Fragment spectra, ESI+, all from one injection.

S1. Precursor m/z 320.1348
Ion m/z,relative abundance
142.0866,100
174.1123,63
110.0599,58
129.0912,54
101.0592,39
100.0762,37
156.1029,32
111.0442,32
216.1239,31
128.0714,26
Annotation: Best ion formula, uncertain: C13H22NO8+. Estimated probability 0.71. Elutes at 2.9 min.
Peak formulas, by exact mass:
  100.0762 C5H10NO+
  101.0592 C5H9O2+
  110.0599 C6H8NO+
  111.0442 C6H7O2+
  128.0714 C6H10NO2+
  129.0912 C7H13O2+
  142.0866 C7H12NO2+
  156.1029 C8H14NO2+
  174.1123 C8H16NO3+
  216.1239 C10H18NO4+

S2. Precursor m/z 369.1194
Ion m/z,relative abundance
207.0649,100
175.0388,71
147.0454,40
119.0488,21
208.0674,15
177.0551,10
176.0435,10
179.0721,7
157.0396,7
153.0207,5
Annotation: Ion formula C17H21O9+; adduct and structure open. Class: Cinnamic acids and derivatives. Estimated probability 1.00. Elutes at 2.9 min.
Peak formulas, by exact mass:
  119.0488 C8H7O+
  175.0388 C10H7O3+
  177.0551 C10H9O3+
  207.0649 C11H11O4+

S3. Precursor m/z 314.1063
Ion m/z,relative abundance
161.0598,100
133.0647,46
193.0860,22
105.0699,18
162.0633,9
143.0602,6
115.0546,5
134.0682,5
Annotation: Ion formula C14H20NO5S+; adduct and structure open. Estimated probability 0.99. Elutes at 3.1 min.
Peak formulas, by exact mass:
  105.0699 C8H9+
  115.0546 C9H7+
  133.0647 C9H9O+
  161.0598 C10H9O2+
  193.0860 C11H13O3+

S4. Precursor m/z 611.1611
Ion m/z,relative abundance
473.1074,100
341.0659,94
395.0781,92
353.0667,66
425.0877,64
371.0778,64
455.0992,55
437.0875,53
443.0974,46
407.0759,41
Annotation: Ion formula C27H31O16+; adduct and structure open. Estimated probability 1.00. Elutes at 3.2 min.
Peak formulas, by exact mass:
  341.0659 C18H13O7+
  353.0667 C19H13O7+
  371.0778 C19H15O8+
  443.0974 C22H19O10+
  473.1074 C23H21O11+

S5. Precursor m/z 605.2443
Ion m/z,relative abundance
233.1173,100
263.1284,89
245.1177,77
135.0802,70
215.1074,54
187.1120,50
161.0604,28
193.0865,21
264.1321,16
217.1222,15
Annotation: Ion formula C27H41O15+; adduct and structure open. Class: Prenol lipids. Estimated probability 1.00. Elutes at 3.3 min.
Peak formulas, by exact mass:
  135.0802 C9H11O+
  161.0604 C10H9O2+
  187.1120 C13H15O+
  193.0865 C11H13O3+
  215.1074 C14H15O2+
  217.1222 C14H17O2+
  233.1173 C14H17O3+
  245.1177 C15H17O3+
  263.1284 C15H19O4+

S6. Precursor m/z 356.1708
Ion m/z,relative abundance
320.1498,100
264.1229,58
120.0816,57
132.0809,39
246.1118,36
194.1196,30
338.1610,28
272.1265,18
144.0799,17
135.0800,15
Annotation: Likely formula C17H25NO7 ([M+H]+, ion C17H26NO7+). Estimated probability 0.98. Elutes at 3.3 min.
Peak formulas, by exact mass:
  120.0816 C8H10N+
  132.0809 C9H10N+
  135.0800 C9H11O+
  144.0799 C10H10N+
  246.1118 C14H16NO3+
  264.1229 C14H18NO4+
  272.1265 C13H20O6+•
  320.1498 C17H22NO5+
  338.1610 C17H24NO6+

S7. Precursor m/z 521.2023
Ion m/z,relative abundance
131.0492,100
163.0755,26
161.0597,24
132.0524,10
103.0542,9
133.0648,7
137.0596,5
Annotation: Ion formula C26H33O11+; adduct and structure open. Estimated probability 1.00. Elutes at 3.3 min.
Peak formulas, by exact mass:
  103.0542 C8H7+
  131.0492 C9H7O+
  133.0648 C9H9O+
  137.0596 C8H9O2+
  161.0597 C10H9O2+
  163.0755 C10H11O2+

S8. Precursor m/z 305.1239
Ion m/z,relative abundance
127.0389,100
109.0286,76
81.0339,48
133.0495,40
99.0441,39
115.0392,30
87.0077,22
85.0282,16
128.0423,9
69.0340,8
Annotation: Ion formula C13H21O8+; adduct and structure open. Estimated probability 0.99. Elutes at 3.3 min.
Peak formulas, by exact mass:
  69.0340 C4H5O+
  81.0339 C5H5O+
  85.0282 C4H5O2+
  87.0077 C3H3O3+
  99.0441 C5H7O2+
  109.0286 C6H5O2+
  115.0392 C5H7O3+
  127.0389 C6H7O3+
  133.0495 C5H9O4+

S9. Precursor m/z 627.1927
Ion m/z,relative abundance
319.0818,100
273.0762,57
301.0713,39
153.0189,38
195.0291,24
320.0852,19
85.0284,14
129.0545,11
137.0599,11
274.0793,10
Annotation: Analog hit: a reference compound | CC1OC(OCC2OC(Oc3cc(O)cc4c3C(=O)C(O)(Cc3ccc(O)cc3)O4)C(O)C(O)C2O)C(O)C(O)C1O | [M+H]+ | delta +30.0106 | +CH2O. Ion C28H35O16+, neutral C28H34O16. The scaffold is a hypothesis. Elutes at 3.4 min.
Peak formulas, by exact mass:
  85.0284 C4H5O2+
  129.0545 C6H9O3+
  137.0599 C8H9O2+
  153.0189 C7H5O4+
  273.0762 C15H13O5+
  301.0713 C16H13O6+
  319.0818 C16H15O7+

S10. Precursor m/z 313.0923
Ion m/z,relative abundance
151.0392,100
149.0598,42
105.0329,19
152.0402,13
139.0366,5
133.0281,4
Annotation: Ion formula C14H17O8+; adduct and structure open. Estimated probability 0.99. Elutes at 3.5 min.
Peak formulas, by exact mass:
  105.0329 C7H5O+
  133.0281 C8H5O2+
  149.0598 C9H9O2+
  151.0392 C8H7O3+

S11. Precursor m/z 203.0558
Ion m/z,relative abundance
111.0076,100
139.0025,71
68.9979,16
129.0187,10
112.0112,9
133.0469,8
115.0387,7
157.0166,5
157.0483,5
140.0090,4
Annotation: Likely formula C8H10O6 ([M+H]+, ion C8H11O6+). Estimated probability 0.90. Elutes at 3.5 min.
Ranked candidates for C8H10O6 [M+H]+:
  Ethyl aconitate, CCOC(=O)C=C(CC(=O)O)C(=O)O, p=0.30
  3-ethoxycarbonylpent-2-enedioic acid, CCOC(=O)C(=CC(=O)O)CC(=O)O, p=0.22
  2-(3-ethoxy-3-oxopropylidene)propanedioic acid, CCOC(=O)CC=C(C(=O)O)C(=O)O, p=0.05
  not listed, p=0.43
Peak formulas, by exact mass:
  68.9979 C3HO2+
  111.0076 C5H3O3+
  115.0387 C5H7O3+
  129.0187 C5H5O4+

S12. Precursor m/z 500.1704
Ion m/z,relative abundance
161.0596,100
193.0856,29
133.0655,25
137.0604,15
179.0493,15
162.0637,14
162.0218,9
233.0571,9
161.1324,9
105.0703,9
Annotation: Likely formula C21H29N3O9S ([M+H]+, ion C21H30N3O9S+). Estimated probability 0.95. Elutes at 3.6 min.
Ranked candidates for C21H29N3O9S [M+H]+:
  S-sinapylglutathione, COc1cc(C=CCSCC(NC(=O)CCC(N)C(=O)O)C(=O)NCC(=O)O)cc(OC)c1O, p=0.43
  sinapyl-glutathione, COc1cc(C=CCNC(CCC(=O)NC(CS)C(=O)NCC(=O)O)C(=O)O)cc(OC)c1O, p=0.06
  not listed, p=0.51
Peak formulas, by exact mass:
  105.0703 C8H9+
  133.0655 C9H9O+
  137.0604 C8H9O2+
  161.0596 C10H9O2+
  161.1324 C12H17+
  162.0218 C5H8NO3S+
  193.0856 C11H13O3+

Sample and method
Source given for the study: food metagenome
Mass spectrometer: maXis
Preparation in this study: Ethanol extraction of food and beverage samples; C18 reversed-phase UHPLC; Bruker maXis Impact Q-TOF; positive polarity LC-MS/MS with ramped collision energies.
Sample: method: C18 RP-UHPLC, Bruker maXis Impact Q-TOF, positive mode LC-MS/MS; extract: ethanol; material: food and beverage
Study: Global Foodomics dataset 3500
Accession: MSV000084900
